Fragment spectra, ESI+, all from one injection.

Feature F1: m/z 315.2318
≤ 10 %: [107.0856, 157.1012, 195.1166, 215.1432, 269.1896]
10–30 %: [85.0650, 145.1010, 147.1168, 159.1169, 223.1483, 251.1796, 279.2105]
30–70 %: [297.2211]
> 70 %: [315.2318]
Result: Ion formula C21H31O2+; adduct and structure open. Likely class: Steroids and steroid derivatives. (p = 1.00). Retention 3.3 min.
Peaks:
m/z 315.2318 precursor
m/z 297.2211 C21H29O+ loss of H2O
m/z 279.2105 C21H27+ loss of 2 H2O
m/z 269.1896 C19H25O+ loss of C2H6O
m/z 251.1796 C19H23+ loss of C2H8O2
m/z 215.1432 C15H19O+
m/z 159.1169 C12H15+
m/z 157.1012 C12H13+
m/z 147.1168 C11H15+
m/z 145.1010 C11H13+
m/z 107.0856 C8H11+
m/z 85.0650 C5H9O+

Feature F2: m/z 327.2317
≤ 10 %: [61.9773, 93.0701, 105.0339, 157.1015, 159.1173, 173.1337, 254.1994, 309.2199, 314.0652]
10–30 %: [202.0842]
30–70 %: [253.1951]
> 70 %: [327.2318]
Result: Ion formula C22H31O2+; adduct and structure open. (p = 0.99). Retention 3.3 min.
Peaks:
m/z 327.2318 precursor
m/z 253.1951 C19H25+ loss of C3H6O2
m/z 159.1173 C12H15+
m/z 157.1015 C12H13+
m/z 105.0339 C7H5O+
m/z 93.0701 C7H9+

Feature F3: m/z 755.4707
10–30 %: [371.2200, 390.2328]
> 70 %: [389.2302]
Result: Ion formula C42H68NaO10+; adduct and structure open. Likely class: Fatty Acyls. (p = 0.95). Retention 3.3 min.
Peaks:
m/z 389.2302 C21H34NaO5+
m/z 371.2200 C21H32NaO4+

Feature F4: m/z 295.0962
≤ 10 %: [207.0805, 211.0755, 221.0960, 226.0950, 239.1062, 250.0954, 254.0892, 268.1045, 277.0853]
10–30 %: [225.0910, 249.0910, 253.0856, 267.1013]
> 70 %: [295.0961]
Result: Ion formula C18H15O4+; adduct and structure open. (p = 1.00). Retention 3.4 min.
Peaks:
m/z 295.0961 precursor
m/z 277.0853 C18H13O3+ loss of H2O
m/z 267.1013 C17H15O3+ loss of CO
m/z 253.0856 C16H13O3+ loss of C2H2O
m/z 249.0910 C17H13O2+ loss of CH2O2
m/z 239.1062 C16H15O2+ loss of C2O2
m/z 225.0910 C15H13O2+ loss of C3H2O2
m/z 221.0960 C16H13O+ loss of C2H2O3
m/z 211.0755 C14H11O2+ loss of C4H4O2
m/z 207.0805 C15H11O+ loss of C3H4O3

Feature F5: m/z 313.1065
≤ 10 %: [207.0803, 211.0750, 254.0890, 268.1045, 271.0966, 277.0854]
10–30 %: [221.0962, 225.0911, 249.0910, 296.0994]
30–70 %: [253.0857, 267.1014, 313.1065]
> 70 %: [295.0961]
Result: Likely formula C18H16O5 ([M+H]+, ion C18H17O5+). (p = 0.90). Retention 3.4 min.
Peaks:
m/z 313.1065 precursor
m/z 295.0961 C18H15O4+ loss of H2O
m/z 277.0854 C18H13O3+ loss of 2 H2O
m/z 267.1014 C17H15O3+ loss of CH2O2
m/z 253.0857 C16H13O3+ loss of C2H4O2
m/z 249.0910 C17H13O2+ loss of CH2O2 + H2O
m/z 225.0911 C15H13O2+ loss of C3H4O3
m/z 221.0962 C16H13O+ loss of C2H4O4
m/z 207.0803 C15H11O+

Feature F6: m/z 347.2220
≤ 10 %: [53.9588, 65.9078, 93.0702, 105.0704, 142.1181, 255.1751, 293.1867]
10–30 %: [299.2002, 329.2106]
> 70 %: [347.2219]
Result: Ion formula C21H31O4+; adduct and structure open. (p = 0.98). Retention 3.5 min.
Structure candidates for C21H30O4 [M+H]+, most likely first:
CC12CCC3C(CCC4=CC(=O)CCC43CCC(=O)O)C1CCC2O, p=0.11
CC12CC(CC(=O)O)C(=O)C=C1CCC1C2CCC2(C)C(O)CCC12, p=0.03
other, p=0.86
Peaks:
m/z 347.2219 precursor
m/z 329.2106 C21H29O3+ loss of H2O
m/z 299.2002 C20H27O2+ loss of CH4O2
m/z 255.1751 C18H23O+ loss of C3H8O3
m/z 105.0704 C8H9+
m/z 93.0702 C7H9+

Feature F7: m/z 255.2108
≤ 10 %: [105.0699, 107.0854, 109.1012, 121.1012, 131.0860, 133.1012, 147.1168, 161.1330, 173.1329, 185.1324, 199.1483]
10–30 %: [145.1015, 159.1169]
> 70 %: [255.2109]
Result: Likely formula C19H30O2 ([M+H-2H2O]+, ion C19H27+). Likely class: Steroids and steroid derivatives. (p = 0.77). Retention 3.5 min.
Structure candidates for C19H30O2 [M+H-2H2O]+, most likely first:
CC12C=CCC1C1C(O)CC3CC(O)CCC3(C)C1CC2, p=0.08
CC12CCC3C(CCC4CC(O)CCC43C)C1C=CC2O (in silico), p=0.03
other, p=0.89
Peaks:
m/z 255.2109 precursor
m/z 199.1483 C15H19+ loss of C4H8
m/z 185.1324 C14H17+ loss of C5H10
m/z 173.1329 C13H17+ loss of C6H10
m/z 161.1330 C12H17+ loss of C7H10
m/z 159.1169 C12H15+ loss of C7H12
m/z 147.1168 C11H15+
m/z 145.1015 C11H13+
m/z 133.1012 C10H13+
m/z 131.0860 C10H11+
m/z 121.1012 C9H13+
m/z 109.1012 C8H13+
m/z 107.0854 C8H11+
m/z 105.0699 C8H9+

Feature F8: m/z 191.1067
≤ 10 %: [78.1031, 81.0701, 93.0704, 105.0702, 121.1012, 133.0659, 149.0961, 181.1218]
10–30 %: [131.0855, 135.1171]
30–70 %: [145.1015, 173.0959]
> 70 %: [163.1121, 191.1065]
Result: Ion formula C12H15O2+; adduct and structure open. (p = 1.00). Retention 3.5 min.
Peaks:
m/z 191.1065 precursor
m/z 173.0959 C12H13O+ loss of H2O
m/z 163.1121 C11H15O+ loss of CO
m/z 149.0961 C10H13O+ loss of C2H2O
m/z 145.1015 C11H13+ loss of CH2O2
m/z 135.1171 C10H15+ loss of C2O2
m/z 131.0855 C10H11+ loss of C2H4O2
m/z 121.1012 C9H13+ loss of C3H2O2
m/z 105.0702 C8H9+ loss of C4H6O2
m/z 93.0704 C7H9+ loss of C5H6O2
m/z 81.0701 C6H9+

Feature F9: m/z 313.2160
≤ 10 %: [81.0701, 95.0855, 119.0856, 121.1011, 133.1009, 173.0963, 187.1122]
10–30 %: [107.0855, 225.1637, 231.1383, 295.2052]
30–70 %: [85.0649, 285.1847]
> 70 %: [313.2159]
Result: Ion formula C21H29O2+; adduct and structure open. Likely class: Steroids and steroid derivatives. (p = 1.00). Retention 3.6 min.
Peaks:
m/z 313.2159 precursor
m/z 295.2052 C21H27O+ loss of H2O
m/z 285.1847 C19H25O2+ loss of C2H4
m/z 231.1383 C15H19O2+ loss of C6H10
m/z 225.1637 C17H21+ loss of C4H8O2
m/z 187.1122 C13H15O+
m/z 173.0963 C12H13O+
m/z 133.1009 C10H13+
m/z 121.1011 C9H13+
m/z 119.0856 C9H11+
m/z 107.0855 C8H11+
m/z 95.0855 C7H11+
m/z 85.0649 C5H9O+
m/z 81.0701 C6H9+

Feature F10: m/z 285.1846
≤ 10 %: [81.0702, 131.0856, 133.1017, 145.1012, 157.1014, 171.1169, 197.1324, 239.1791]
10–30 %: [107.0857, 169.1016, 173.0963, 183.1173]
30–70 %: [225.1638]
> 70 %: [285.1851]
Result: Ion formula C19H25O2+; adduct and structure open. (p = 1.00). Retention 3.6 min.
Peaks:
m/z 285.1851 precursor
m/z 239.1791 C18H23+ loss of CH2O2
m/z 225.1638 C17H21+ loss of C2H4O2
m/z 197.1324 C15H17+ loss of C4H8O2
m/z 183.1173 C14H15+
m/z 173.0963 C12H13O+
m/z 171.1169 C13H15+
m/z 169.1016 C13H13+
m/z 157.1014 C12H13+
m/z 145.1012 C11H13+
m/z 133.1017 C10H13+
m/z 131.0856 C10H11+
m/z 107.0857 C8H11+
m/z 81.0702 C6H9+

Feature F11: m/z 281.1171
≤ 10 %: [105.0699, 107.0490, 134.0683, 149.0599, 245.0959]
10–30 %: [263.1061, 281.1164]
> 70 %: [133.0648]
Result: Ion formula C18H17O3+; adduct and structure open. Likely class: Furanoid lignans. (p = 0.98). Retention 3.6 min.
Peaks:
m/z 281.1164 precursor
m/z 263.1061 C18H15O2+ loss of H2O
m/z 245.0959 C18H13O+ loss of 2 H2O
m/z 149.0599 C9H9O2+
m/z 133.0648 C9H9O+
m/z 107.0490 C7H7O+
m/z 105.0699 C8H9+

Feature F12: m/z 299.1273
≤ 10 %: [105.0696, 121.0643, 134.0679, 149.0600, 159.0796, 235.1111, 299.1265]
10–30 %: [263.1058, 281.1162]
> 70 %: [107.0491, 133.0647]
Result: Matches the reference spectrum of Enterolactone. Formula C18H18O4, ion [M+H]+, structure O=C1OCC(Cc2cccc(O)c2)C1Cc1cccc(O)c1. Class: Lignans, neolignans and related compounds / Furanoid lignans. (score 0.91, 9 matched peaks). Retention 3.6 min.
Peaks:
m/z 299.1265 precursor
m/z 281.1162 C18H17O3+ loss of H2O
m/z 263.1058 C18H15O2+ loss of 2 H2O
m/z 235.1111 C17H15O+ loss of CH2O2 + H2O
m/z 159.0796 C11H11O+
m/z 149.0600 C9H9O2+
m/z 133.0647 C9H9O+
m/z 121.0643 C8H9O+
m/z 107.0491 C7H7O+ from *Cc1cccc(O)c1
m/z 105.0696 C8H9+

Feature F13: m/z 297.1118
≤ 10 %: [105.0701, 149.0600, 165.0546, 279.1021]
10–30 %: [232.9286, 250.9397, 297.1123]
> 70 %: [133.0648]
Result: Ion formula C18H17O4+; adduct and structure open. (p = 1.00). Retention 3.6 min.
Peaks:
m/z 297.1123 precursor
m/z 279.1021 C18H15O3+ loss of H2O
m/z 165.0546 C9H9O3+
m/z 133.0648 C9H9O+
m/z 105.0701 C8H9+

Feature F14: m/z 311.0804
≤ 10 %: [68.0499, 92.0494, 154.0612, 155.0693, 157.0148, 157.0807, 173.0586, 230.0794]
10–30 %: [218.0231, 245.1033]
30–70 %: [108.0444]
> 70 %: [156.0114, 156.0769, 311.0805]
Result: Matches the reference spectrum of Sulfadimethoxine. Formula C12H14N4O4S, ion [M+H]+, structure COc1cc(NS(=O)(=O)c2ccc(N)cc2)nc(OC)n1. The isomer Sulfadoxine (COc1ncnc(NS(=O)(=O)c2ccc(N)cc2)c1OC) fits about as well. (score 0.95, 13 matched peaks). Retention 3.6 min.
Peaks:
m/z 311.0805 precursor
m/z 245.1033 C12H13N4O2+ loss of H2O2S
m/z 218.0231 C6H8N3O4S+ loss of C6H7N
m/z 156.0769 C6H10N3O2+
m/z 156.0114 C6H6NO2S+
m/z 154.0612 C6H8N3O2+
m/z 108.0444 C6H6NO+
m/z 92.0494 C6H6N+

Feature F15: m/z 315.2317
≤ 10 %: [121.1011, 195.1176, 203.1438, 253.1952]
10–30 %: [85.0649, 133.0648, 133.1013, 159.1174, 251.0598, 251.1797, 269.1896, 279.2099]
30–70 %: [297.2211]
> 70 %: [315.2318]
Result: Ion formula C21H31O2+; adduct and structure open. Likely class: Steroids and steroid derivatives. (p = 1.00). Retention 3.6 min.
Structure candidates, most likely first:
7-Dehydropregnenolone, CC(=O)C1CCC2C3=CC=C4CC(O)CCC4(C)C3CCC12C as [M+H]+, p=0.23
Alfaxalone, CC(=O)C1CCC2C3CCC4CC(O)CCC4(C)C3C(=O)CC12C as [M+H-H2O]+, p=0.14
7alpha-hydroxypregnenolone, CC(=O)C1CCC2C3C(O)C=C4CC(O)CCC4(C)C3CCC12C as [M+H-H2O]+, p=0.03
other, p=0.60
Peaks:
m/z 315.2318 precursor
m/z 297.2211 C21H29O+ loss of H2O
m/z 279.2099 C21H27+ loss of 2 H2O
m/z 269.1896 C19H25O+ loss of C2H6O
m/z 253.1952 C19H25+ loss of C2H6O2
m/z 251.1797 C19H23+ loss of C2H8O2
m/z 203.1438 C14H19O+
m/z 159.1174 C12H15+
m/z 133.1013 C10H13+
m/z 133.0648 C9H9O+
m/z 121.1011 C9H13+
m/z 85.0649 C5H9O+

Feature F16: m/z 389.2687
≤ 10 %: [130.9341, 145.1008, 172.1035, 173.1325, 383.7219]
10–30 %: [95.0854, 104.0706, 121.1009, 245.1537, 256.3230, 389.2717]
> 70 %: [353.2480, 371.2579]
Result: Ion formula C24H37O4+; adduct and structure open. Likely class: Steroids and steroid derivatives. (p = 1.00). Retention 3.7 min.
Structure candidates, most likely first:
9(11),(5beta)-Cholenic acid-3alpha-ol-12-one, CC(CCC(=O)O)C1CCC2C3CCC4CC(O)CCC4(C)C3=CC(=O)C12C as [M+H]+, p=0.06
3beta,7alpha,12alpha-Trihydroxychol-5-en-24-oic Acid, CC(CCC(=O)O)C1CCC2C3C(O)C=C4CC(O)CCC4(C)C3CC(O)C12C as [M+H-H2O]+, p=0.05
other, p=0.89
Peaks:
m/z 389.2717 precursor
m/z 371.2579 C24H35O3+ loss of H2O
m/z 353.2480 C24H33O2+ loss of 2 H2O
m/z 245.1537 C16H21O2+
m/z 173.1325 C13H17+
m/z 145.1008 C11H13+
m/z 121.1009 C9H13+
m/z 95.0854 C7H11+

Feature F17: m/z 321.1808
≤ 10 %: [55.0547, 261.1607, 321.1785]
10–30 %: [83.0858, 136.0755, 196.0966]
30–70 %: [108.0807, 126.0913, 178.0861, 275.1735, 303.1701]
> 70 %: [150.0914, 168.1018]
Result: Likely formula C17H24N2O4 ([M+H]+, ion C17H25N2O4+). (p = 0.92). Retention 3.7 min.
Peaks:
m/z 321.1785 precursor
m/z 303.1701 C17H23N2O3+ loss of H2O
m/z 261.1607 C15H21N2O2+ loss of C2H4O2
m/z 196.0966 C10H14NO3+
m/z 178.0861 C10H12NO2+
m/z 168.1018 C9H14NO2+
m/z 150.0914 C9H12NO+
m/z 136.0755 C8H10NO+
m/z 126.0913 C7H12NO+
m/z 108.0807 C7H10N+
m/z 83.0858 C6H11+
m/z 55.0547 C4H7+

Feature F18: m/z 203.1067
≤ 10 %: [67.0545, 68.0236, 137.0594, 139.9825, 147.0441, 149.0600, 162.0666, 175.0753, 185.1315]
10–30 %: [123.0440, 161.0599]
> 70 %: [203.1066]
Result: Ion formula C13H15O2+; adduct and structure open. (p = 0.99). Retention 3.7 min.
Peaks:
m/z 203.1066 precursor
m/z 175.0753 C11H11O2+ loss of C2H4
m/z 161.0599 C10H9O2+ loss of C3H6
m/z 149.0600 C9H9O2+ loss of C4H6
m/z 147.0441 C9H7O2+ loss of C4H8
m/z 137.0594 C8H9O2+ loss of C5H6
m/z 123.0440 C7H7O2+ loss of C6H8
m/z 67.0545 C5H7+

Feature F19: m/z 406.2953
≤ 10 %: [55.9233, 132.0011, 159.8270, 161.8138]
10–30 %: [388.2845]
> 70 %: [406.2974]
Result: Ion formula C24H40NO4+; adduct and structure open. (p = 0.94). Retention 3.8 min.
Peaks:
m/z 406.2974 precursor
m/z 388.2845 C24H38NO3+ loss of H2O

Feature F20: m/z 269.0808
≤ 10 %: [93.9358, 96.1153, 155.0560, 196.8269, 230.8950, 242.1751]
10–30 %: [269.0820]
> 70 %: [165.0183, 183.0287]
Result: Unassigned. Retention 3.8 min.

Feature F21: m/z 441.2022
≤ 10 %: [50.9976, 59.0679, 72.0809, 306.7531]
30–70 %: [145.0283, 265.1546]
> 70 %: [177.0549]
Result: Best structure, with high confidence: Diferuloyl putrescine, COc1cc(C=CC(=O)NCCCCNC(=O)C=Cc2ccc(O)c(OC)c2)ccc1O (C24H28N2O6, [M+H]+). Likely class: Cinnamic acids and derivatives. (p = 0.94). Retention 3.8 min.
Structure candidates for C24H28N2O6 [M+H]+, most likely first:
Diferuloyl putrescine, COc1cc(C=CC(=O)NCCCCNC(=O)C=Cc2ccc(O)c(OC)c2)ccc1O, p=0.94
other, p=0.06
Peaks:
m/z 265.1546 C14H21N2O3+ from *NCCCCNC(=O)C=Cc1ccc(O)c(OC)c1
m/z 177.0549 C10H9O3+ feruloyl acylium
m/z 145.0283 C9H5O2+
m/z 72.0809 C4H10N+

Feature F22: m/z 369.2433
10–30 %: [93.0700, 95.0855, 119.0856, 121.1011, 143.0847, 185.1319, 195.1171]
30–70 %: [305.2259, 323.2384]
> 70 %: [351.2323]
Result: Ion formula C24H33O3+; adduct and structure open. Likely class: Steroids and steroid derivatives. (p = 0.96). Retention 3.8 min.
Structure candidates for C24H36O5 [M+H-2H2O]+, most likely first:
3a-7,12-diketo-cholanic-acid, CC(CCC(=O)O)C1CCC2C3C(=O)CC4CC(O)CCC4(C)C3CC(=O)C12C, p=0.11
3alpha,11-Dihydroxy-12-oxo-5beta-chol-9(11)-en-24-oic Acid, CC(CCC(=O)O)C1CCC2C3CCC4CC(O)CCC4(C)C3=C(O)C(=O)C12C, p=0.07
other, p=0.82
Peaks:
m/z 351.2323 C24H31O2+ loss of H2O
m/z 305.2259 C23H29+ loss of CH2O2 + H2O
m/z 195.1171 C15H15+
m/z 185.1319 C14H17+
m/z 143.0847 C11H11+
m/z 121.1011 C9H13+
m/z 119.0856 C9H11+
m/z 95.0855 C7H11+
m/z 93.0700 C7H9+

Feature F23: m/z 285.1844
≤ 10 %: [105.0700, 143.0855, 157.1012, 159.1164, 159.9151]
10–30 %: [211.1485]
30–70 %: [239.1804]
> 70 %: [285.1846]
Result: Ion formula C19H25O2+; adduct and structure open. (p = 1.00). Retention 3.9 min.
Peaks:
m/z 285.1846 precursor
m/z 239.1804 C18H23+ loss of CH2O2
m/z 211.1485 C16H19+ loss of C3H6O2
m/z 159.1164 C12H15+
m/z 157.1012 C12H13+
m/z 143.0855 C11H11+
m/z 105.0700 C8H9+

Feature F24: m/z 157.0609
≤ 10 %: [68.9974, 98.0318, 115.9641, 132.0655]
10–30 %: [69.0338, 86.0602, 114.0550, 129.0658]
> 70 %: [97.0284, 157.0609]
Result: Ion formula C6H9N2O3+; adduct and structure open. Likely class: Diazines. Possibly formed in the source. (p = 1.00). Retention 4.0 min.
Peaks:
m/z 157.0609 precursor
m/z 129.0658 C5H9N2O2+ loss of CO
m/z 114.0550 C5H8NO2+ loss of HNCO
m/z 97.0284 C5H5O2+ loss of CH4N2O
m/z 86.0602 C4H8NO+ loss of C2HNO2
m/z 69.0338 C4H5O+ loss of C2H4N2O2
m/z 68.9974 C3HO2+ loss of C3H8N2O

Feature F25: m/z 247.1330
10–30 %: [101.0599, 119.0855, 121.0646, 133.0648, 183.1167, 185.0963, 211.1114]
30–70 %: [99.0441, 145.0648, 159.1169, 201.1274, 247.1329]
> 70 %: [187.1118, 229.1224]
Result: Ion formula C15H19O3+; adduct and structure open. (p = 1.00). Retention 4.0 min.
Peaks:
m/z 247.1329 precursor
m/z 229.1224 C15H17O2+ loss of H2O
m/z 211.1114 C15H15O+ loss of 2 H2O
m/z 201.1274 C14H17O+ loss of CH2O2
m/z 187.1118 C13H15O+ loss of C2H4O2
m/z 185.0963 C13H13O+ loss of C2H6O2
m/z 183.1167 C14H15+ loss of CH2O2 + H2O
m/z 159.1169 C12H15+ loss of C3H4O3
m/z 145.0648 C10H9O+
m/z 133.0648 C9H9O+
m/z 121.0646 C8H9O+
m/z 119.0855 C9H11+
m/z 101.0599 C5H9O2+
m/z 99.0441 C5H7O2+

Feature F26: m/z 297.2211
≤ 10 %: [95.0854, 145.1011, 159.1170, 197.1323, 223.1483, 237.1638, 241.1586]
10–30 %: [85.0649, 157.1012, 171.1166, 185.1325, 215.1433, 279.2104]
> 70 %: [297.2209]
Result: Ion formula C21H29O+; adduct and structure open. Likely class: Steroids and steroid derivatives. (p = 0.96). Retention 4.0 min.
Peaks:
m/z 297.2209 precursor
m/z 279.2104 C21H27+ loss of H2O
m/z 241.1586 C17H21O+ loss of C4H8
m/z 237.1638 C18H21+ loss of C3H8O
m/z 223.1483 C17H19+ loss of C4H10O
m/z 215.1433 C15H19O+ loss of C6H10
m/z 197.1323 C15H17+
m/z 185.1325 C14H17+
m/z 171.1166 C13H15+
m/z 159.1170 C12H15+
m/z 157.1012 C12H13+
m/z 145.1011 C11H13+
m/z 95.0854 C7H11+
m/z 85.0649 C5H9O+

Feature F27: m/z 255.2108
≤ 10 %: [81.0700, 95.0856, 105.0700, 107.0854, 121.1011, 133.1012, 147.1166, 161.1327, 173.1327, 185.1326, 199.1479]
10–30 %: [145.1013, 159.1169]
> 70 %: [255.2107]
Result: Ion formula C19H27+; adduct and structure open. (p = 1.00). Retention 4.0 min.
Peaks:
m/z 255.2107 precursor
m/z 199.1479 C15H19+ loss of C4H8
m/z 185.1326 C14H17+ loss of C5H10
m/z 173.1327 C13H17+ loss of C6H10
m/z 161.1327 C12H17+ loss of C7H10
m/z 159.1169 C12H15+ loss of C7H12
m/z 147.1166 C11H15+
m/z 145.1013 C11H13+
m/z 133.1012 C10H13+
m/z 121.1011 C9H13+
m/z 107.0854 C8H11+
m/z 105.0700 C8H9+
m/z 95.0856 C7H11+
m/z 81.0700 C6H9+

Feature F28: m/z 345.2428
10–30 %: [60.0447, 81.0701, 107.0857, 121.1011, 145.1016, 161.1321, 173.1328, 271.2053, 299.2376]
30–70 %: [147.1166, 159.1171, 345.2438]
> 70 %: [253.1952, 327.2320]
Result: Ion formula C22H33O3+; adduct and structure open. (p = 1.00). Retention 4.0 min.
Structure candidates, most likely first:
Dinorhyocholic acid, CC(C(=O)O)C1CCC2C3C(O)C(O)C4CC(O)CCC4(C)C3CCC12C as [M+H-2H2O]+, p=0.17
CC1C(=O)OC2CC3C4CCC5CC6OC6CC5(C)C4CCC3(C)C21 as [M+H]+, p=0.09
CC1C(=O)OC2CC3C4CCC5CC(O)C(O)CC5(C)C4CCC3(C)C21 as [M+H-H2O]+, p=0.07
CC(C(=O)O)C1CCC2C3CC(=O)C45CC4CCC5(C)C3CCC12C as [M+H]+, p=0.04
CC1C(=O)OC2CC3C4CCC5CC(=O)CCC5(C)C4CCC3(C)C21 as [M+H]+, p=0.04
other, p=0.59
Peaks:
m/z 345.2438 precursor
m/z 327.2320 C22H31O2+ loss of H2O
m/z 299.2376 C21H31O+ loss of CH2O2
m/z 271.2053 C19H27O+ loss of C3H6O2
m/z 253.1952 C19H25+ loss of C3H8O3
m/z 173.1328 C13H17+
m/z 161.1321 C12H17+
m/z 159.1171 C12H15+
m/z 147.1166 C11H15+
m/z 145.1016 C11H13+
m/z 121.1011 C9H13+
m/z 107.0857 C8H11+
m/z 81.0701 C6H9+

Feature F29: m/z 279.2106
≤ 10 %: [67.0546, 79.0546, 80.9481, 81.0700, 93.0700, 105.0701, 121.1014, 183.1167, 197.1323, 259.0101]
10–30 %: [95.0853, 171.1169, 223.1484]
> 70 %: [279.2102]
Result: Ion formula probably C21H27+. (p = 0.64) Co-elutes with F26, which gives this ion as a fragment: possibly formed in the source. Retention 4.0 min.
Peaks:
m/z 279.2102 precursor
m/z 223.1484 C17H19+ loss of C4H8
m/z 197.1323 C15H17+ loss of C6H10
m/z 183.1167 C14H15+ loss of C7H12
m/z 171.1169 C13H15+
m/z 121.1014 C9H13+
m/z 105.0701 C8H9+
m/z 95.0853 C7H11+
m/z 93.0700 C7H9+
m/z 81.0700 C6H9+
m/z 79.0546 C6H7+
m/z 67.0546 C5H7+

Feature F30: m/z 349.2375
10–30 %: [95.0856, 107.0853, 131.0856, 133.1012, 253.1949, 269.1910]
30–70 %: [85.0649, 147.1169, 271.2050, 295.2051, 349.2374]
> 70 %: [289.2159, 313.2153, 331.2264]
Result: Likely formula C21H32O4 ([M+H]+, ion C21H33O4+). Likely class: Steroids and steroid derivatives. (p = 0.94). Retention 4.1 min.
Structure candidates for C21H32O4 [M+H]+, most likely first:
CC(=O)C1(O)CCC2C3CCC4CC(O)CCC4(C)C3C(=O)CC21C, p=0.35
CC(=O)C1CCC2C3CCC4CC(O)C(O)CC4(C)C3C(=O)CC12C, p=0.09
Alfadolone, CC12CC(=O)C3C(CCC4CC(O)CCC43C)C1CCC2C(=O)CO, p=0.08
CC(=O)C1CCC2C3CCC4CC(=O)C(O)(O)CC4(C)C3CCC12C, p=0.04
CC(=O)C1CCC2C3CCC4CC5(O)CCC4(C)C3(O5)C(O)CC12C, p=0.03
other, p=0.41
Peaks:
m/z 349.2374 precursor
m/z 331.2264 C21H31O3+ loss of H2O
m/z 313.2153 C21H29O2+ loss of 2 H2O
m/z 295.2051 C21H27O+ loss of 3 H2O
m/z 289.2159 C19H29O2+ loss of C2H4O2
m/z 271.2050 C19H27O+ loss of C2H6O3
m/z 269.1910 C19H25O+ loss of C2H8O3
m/z 253.1949 C19H25+ loss of C2H8O4
m/z 147.1169 C11H15+
m/z 133.1012 C10H13+
m/z 131.0856 C10H11+
m/z 107.0853 C8H11+
m/z 95.0856 C7H11+
m/z 85.0649 C5H9O+

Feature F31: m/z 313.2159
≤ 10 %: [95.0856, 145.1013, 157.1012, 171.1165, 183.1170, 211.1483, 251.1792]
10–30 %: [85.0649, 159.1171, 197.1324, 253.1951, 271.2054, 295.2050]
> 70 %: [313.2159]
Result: Ion formula C21H29O2+; adduct and structure open. (p = 1.00). Retention 4.1 min.
Peaks:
m/z 313.2159 precursor
m/z 295.2050 C21H27O+ loss of H2O
m/z 271.2054 C19H27O+ loss of C2H2O
m/z 253.1951 C19H25+ loss of C2H4O2
m/z 251.1792 C19H23+ loss of C2H6O2
m/z 211.1483 C16H19+
m/z 197.1324 C15H17+
m/z 183.1170 C14H15+
m/z 171.1165 C13H15+
m/z 159.1171 C12H15+
m/z 157.1012 C12H13+
m/z 145.1013 C11H13+
m/z 95.0856 C7H11+
m/z 85.0649 C5H9O+

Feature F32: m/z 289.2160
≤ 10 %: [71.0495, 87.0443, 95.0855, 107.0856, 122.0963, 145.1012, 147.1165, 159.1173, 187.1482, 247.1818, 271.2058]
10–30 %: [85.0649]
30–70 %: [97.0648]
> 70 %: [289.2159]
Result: Ion formula C19H29O2+; adduct and structure open. (p = 1.00). Retention 4.1 min.
Peaks:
m/z 289.2159 precursor
m/z 271.2058 C19H27O+ loss of H2O
m/z 187.1482 C14H19+
m/z 159.1173 C12H15+
m/z 147.1165 C11H15+
m/z 145.1012 C11H13+
m/z 107.0856 C8H11+
m/z 97.0648 C6H9O+
m/z 95.0855 C7H11+
m/z 87.0443 C4H7O2+
m/z 85.0649 C5H9O+
m/z 71.0495 C4H7O+

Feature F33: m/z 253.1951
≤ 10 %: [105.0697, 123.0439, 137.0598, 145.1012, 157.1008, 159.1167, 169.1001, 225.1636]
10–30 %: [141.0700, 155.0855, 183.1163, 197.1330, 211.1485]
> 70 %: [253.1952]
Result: Ion formula C19H25+; adduct and structure open. (p = 1.00). Retention 4.1 min.
Peaks:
m/z 253.1952 precursor
m/z 225.1636 C17H21+ loss of C2H4
m/z 211.1485 C16H19+ loss of C3H6
m/z 197.1330 C15H17+ loss of C4H8
m/z 183.1163 C14H15+ loss of C5H10
m/z 159.1167 C12H15+ loss of C7H10
m/z 157.1008 C12H13+ loss of C7H12
m/z 155.0855 C12H11+ loss of C7H14
m/z 145.1012 C11H13+
m/z 141.0700 C11H9+
m/z 105.0697 C8H9+

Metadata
Source: Rattus norvegicus
Acquired on: Q Exactive
Preparation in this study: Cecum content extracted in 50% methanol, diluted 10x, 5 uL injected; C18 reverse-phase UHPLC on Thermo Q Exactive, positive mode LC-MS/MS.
Material: cecum
Extract: 50% MeOH
Setting: site NY
Method: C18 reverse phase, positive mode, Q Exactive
Study: CMI - SEED - Cecum Metabolomics
Accession: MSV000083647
